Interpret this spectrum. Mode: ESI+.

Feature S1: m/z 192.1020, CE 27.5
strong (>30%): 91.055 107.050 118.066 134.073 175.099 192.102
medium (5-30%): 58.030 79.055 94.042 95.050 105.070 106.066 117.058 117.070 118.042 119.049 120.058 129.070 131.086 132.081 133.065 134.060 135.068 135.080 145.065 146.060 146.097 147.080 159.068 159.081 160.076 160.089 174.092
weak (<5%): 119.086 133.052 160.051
Composition C11H14NO2+; not identified further.
Peaks:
- 192.102 = precursor
- 175.099 = C11H13NO+•
- 174.092 = C11H12NO+ (H2O lost)
- 160.076 = C10H10NO+ (CH4O lost)
- 147.080 = C10H11O+ (CH3NO lost)
- 146.097 = C10H12N+ (CH2O2 lost)
- 146.060 = C9H8NO+ (C2H6O lost)
- 145.065 = C10H9O+ (CH5NO lost)
- 135.080 = C9H11O+ (C2H3NO lost)
- 135.068 = C8H9NO+•
- 134.073 = C9H10O+•
- 134.060 = C8H8NO+ (C3H6O lost)
- 133.065 = C9H9O+ (C2H5NO lost)
- 132.081 = C9H10N+ (C2H4O2 lost)
- 131.086 = C10H11+ (CH3NO2 lost)
- 129.070 = C10H9+ (CH5NO2 lost)
- 119.086 = C9H11+ (C2H3NO2 lost)
- 119.049 = C8H7O+ (C3H7NO lost)
- 118.066 = C8H8N+ (C3H6O2 lost)
- 117.070 = C9H9+ (C2H5NO2 lost)
- 117.058 = C8H7N+•
- 107.050 = C7H7O+ (C4H7NO lost)
- 106.066 = C7H8N+ (C4H6O2 lost)
- 105.070 = C8H9+ (C3H5NO2 lost)
- 95.050 = C6H7O+ (C5H7NO lost)
- 91.055 = C7H7+
- 79.055 = C6H7+
- 58.030 = C2H4NO+

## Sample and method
Species named by the depositors: Zanthoxylum armatum
MS platform: Q Exactive
Study: Reference metabolome of Zanthoxylum armatum, several tissues, redundant spectra removed
